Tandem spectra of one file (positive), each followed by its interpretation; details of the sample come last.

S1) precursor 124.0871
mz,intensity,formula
54.0345,1,C3H4N+ loss of C3H6N2
56.0503,1,C3H6N+ loss of C3H4N2
59.0611,1,C2H7N2+ loss of C4H3N
68.0500,1,C4H6N+ loss of C2H4N2
81.0452,3,C4H5N2+ loss of C2H5N
82.0530,2,
83.0608,11,C4H7N2+ loss of C2H3N
84.0561,1,C3H6N3+ loss of C3H4
107.0605,3,C6H7N2+ loss of NH3
122.0714,2,
124.0870,100,C6H10N3+ (precursor)
Assignment: Ion formula C6H10N3+; adduct and structure open. (p = 1.00). Eluted at 330 s.

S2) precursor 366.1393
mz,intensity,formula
60.0451,14,C2H6NO+
61.0290,7,C2H5O2+
84.0448,13,C4H6NO+
85.0289,7,C4H5O2+
96.0447,24,C5H6NO+
97.0289,8,C5H5O2+
98.0604,15,C5H8NO+
126.0550,32,C6H8NO2+
138.0549,100,C7H8NO2+
144.0654,37,C6H10NO3+
168.0656,28,C8H10NO3+
186.0760,45,C8H12NO4+
204.0866,40,C8H14NO5+
366.1393,15,C14H24NO10+ (precursor)
Assignment: Ion formula C14H24NO10+; adduct and structure open. (p = 1.00). Eluted at 348 s.

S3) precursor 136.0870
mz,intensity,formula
68.0501,11,C4H6N+ loss of C3H4N2
69.0453,10,C3H5N2+ loss of C4H5N
91.0546,27,
93.0451,14,C5H5N2+ loss of C2H5N
95.0606,32,C5H7N2+ loss of C2H3N
96.0559,9,C4H6N3+ loss of C3H4
96.0686,15,
97.0763,9,C5H9N2+ loss of C2HN
108.0810,10,
109.0763,47,C6H9N2+ loss of HCN
110.0716,12,C5H8N3+ loss of C2H2
121.0891,8,
134.0711,17,
136.0867,100,C7H10N3+ (precursor)
Assignment: Ion formula probably C7H10N3+. (p = 0.80). Eluted at 337 s.

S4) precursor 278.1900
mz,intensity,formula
84.0813,13,C5H10N+
91.0546,46,C7H7+
105.0702,41,C8H9+
108.0446,12,
117.0700,31,C9H9+
124.0869,19,
149.0233,27,
155.0852,13,C12H11+
156.0114,10,
191.0853,22,C15H11+ loss of C5H13N
204.0434,16,
218.1091,13,C17H14+•
233.1320,29,C18H17+ loss of C2H7N
278.1897,100,C20H24N+ (precursor)
Assignment: Ion formula C20H24N+; adduct and structure open. Class: Dibenzocycloheptenes. (p = 1.00). Eluted at 340 s.

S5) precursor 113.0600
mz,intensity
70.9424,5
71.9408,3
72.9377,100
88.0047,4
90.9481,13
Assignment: No annotation. Eluted at 406 s.

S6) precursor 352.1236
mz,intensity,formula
60.0452,27,C2H6NO+
84.9601,30,
112.0394,9,C5H6NO2+
121.0286,60,C7H5O2+
123.0438,9,C7H7O2+
150.0547,10,C8H8NO2+
151.0387,10,C8H7O3+
167.0336,20,C8H7O4+
178.0494,12,C9H8NO3+
179.0343,28,C9H7O4+
197.0448,21,
274.0916,100,C11H16NO7+ loss of C2H6O3
316.1010,20,
334.1115,18,
Assignment: C13H22NO10+; most likely C13H21NO10 as [M+H]+. No structure assigned. (p = 0.97). Eluted at 435 s.
Structure candidates for C13H21NO10 [M+H]+, most likely first: N-Acetyl-9-O-acetylneuraminic acid, CC(=O)NC1C(O)CC(O)(C(=O)O)OC1C(O)C(O)COC(C)=O (10%); CC(=O)NC1C(OC(C)=O)CC(O)(C(=O)O)OC1C(O)C(O)CO (5%); 7-O-Acetyl-N-acetylneuraminic acid, CC(=O)NC1C(O)CC(O)(C(=O)O)OC1C(OC(C)=O)C(O)CO (5%); CC(=O)N(C(C)=O)C1C(O)CC(O)(C(=O)O)OC1C(O)C(O)CO (3%); something else (77%)

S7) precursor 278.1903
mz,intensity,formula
84.0813,12,C5H10N+
91.0547,44,C7H7+
92.0499,15,C6H6N+
105.0703,42,C8H9+
108.0446,28,
117.0701,31,C9H9+
124.0871,41,
149.0233,25,
156.0113,19,
174.9005,11,
191.0855,21,C15H11+ loss of C5H13N
204.0436,44,
233.1323,32,C18H17+ loss of C2H7N
278.1899,100,C20H24N+ (precursor)
Assignment: Ion formula C20H24N+; adduct and structure open. (p = 1.00). Eluted at 351 s.

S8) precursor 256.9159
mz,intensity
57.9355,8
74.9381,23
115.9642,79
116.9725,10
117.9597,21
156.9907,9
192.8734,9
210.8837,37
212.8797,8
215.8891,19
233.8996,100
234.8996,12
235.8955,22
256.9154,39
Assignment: No confident match or formula. Eluted at 343 s.

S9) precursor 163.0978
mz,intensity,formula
54.0346,54,C3H4N+
81.0452,52,C4H5N2+ loss of C4H6N2
82.0530,38,
83.0608,38,C4H7N2+ loss of C4H4N2
95.0607,16,C5H7N2+ loss of C3H4N2
120.0558,17,C6H6N3+ loss of C2H5N
121.0639,15,C6H7N3+•
122.0714,74,C6H8N3+ loss of C2H3N
123.0795,26,C6H9N3+•
124.0873,14,C6H10N3+ loss of C2HN
136.0868,22,C7H10N3+ loss of HCN
148.0867,22,
161.0820,14,
163.0976,100,C8H11N4+ (precursor)
Assignment: Ion formula C8H11N4+; adduct and structure open. (p = 1.00). Eluted at 331 s.

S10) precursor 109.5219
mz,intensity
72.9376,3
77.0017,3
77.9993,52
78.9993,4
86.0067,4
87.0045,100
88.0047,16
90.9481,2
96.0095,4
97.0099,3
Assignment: No confident match or formula. Eluted at 369 s.

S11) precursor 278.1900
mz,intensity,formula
84.0813,11,C5H10N+
84.9601,12,
91.0546,46,C7H7+
92.0499,11,C6H6N+
105.0702,33,C8H9+
108.0447,23,
117.0700,30,C9H9+
124.0869,33,
149.0233,22,
156.0114,19,
191.0854,19,C15H11+ loss of C5H13N
204.0437,37,
233.1323,25,C18H17+ loss of C2H7N
278.1899,100,C20H24N+ (precursor)
Assignment: Ion formula C20H24N+; adduct and structure open. (p = 1.00). Eluted at 361 s.

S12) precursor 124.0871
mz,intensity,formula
80.0500,1,C5H6N+ loss of CH4N2
81.0703,1,
83.0608,10,C4H7N2+ loss of C2H3N
84.0448,2,
84.0560,1,C3H6N3+ loss of C3H4
84.9461,2,
95.0495,2,
96.0448,1,
102.9561,1,
107.0606,3,C6H7N2+ loss of NH3
116.9718,1,
122.0716,1,
124.0870,100,C6H10N3+ (precursor)
Assignment: Ion formula C6H10N3+; adduct and structure open. May be an in-source fragment. (p = 1.00). Eluted at 341 s.

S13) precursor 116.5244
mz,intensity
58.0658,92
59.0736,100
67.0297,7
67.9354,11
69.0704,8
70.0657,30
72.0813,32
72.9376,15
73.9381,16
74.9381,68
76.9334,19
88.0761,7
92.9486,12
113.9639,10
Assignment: Unknown. Eluted at 360 s.

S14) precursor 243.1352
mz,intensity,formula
57.0706,18,C4H9+
90.9770,29,
107.9671,53,
120.0559,23,C6H6N3+
134.0718,20,C7H8N3+
161.0821,100,C8H9N4+ loss of C4H6N2
184.8892,44,
200.0925,19,C10H10N5+ loss of C2H5N
202.1091,80,C10H12N5+ loss of C2H3N
220.1193,19,
226.1805,30,
226.2159,24,
241.1206,22,
243.1345,60,C12H15N6+ (precursor)
Assignment: Ion formula C12H15N6+; adduct and structure open. This ion alone may not settle the call. (p = 0.97). Eluted at 331 s.

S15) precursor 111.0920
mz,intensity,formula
68.0501,15,C4H6N+ loss of C2H5N
69.0454,31,C3H5N2+ loss of C3H6
70.0658,28,C4H8N+ loss of C2H3N
71.0609,4,C3H7N2+ loss of C3H4
78.9994,5,
83.0608,34,C4H7N2+ loss of C2H4
87.0044,8,
88.0047,24,
89.0025,8,
93.0450,7,
95.0606,5,C5H7N2+ loss of CH4
97.0099,4,
109.0763,13,
111.0919,100,C6H11N2+ (precursor)
Assignment: Ion formula C6H11N2+; adduct and structure open. (p = 1.00). Eluted at 332 s.

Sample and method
Organism or sample type: Mus musculus
MS platform: Q Exactive
Study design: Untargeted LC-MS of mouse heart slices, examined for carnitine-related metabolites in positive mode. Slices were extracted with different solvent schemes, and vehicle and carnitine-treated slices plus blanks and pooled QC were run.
Method: C8 column, positive mode, Q Exactive
Run type: standard
Study: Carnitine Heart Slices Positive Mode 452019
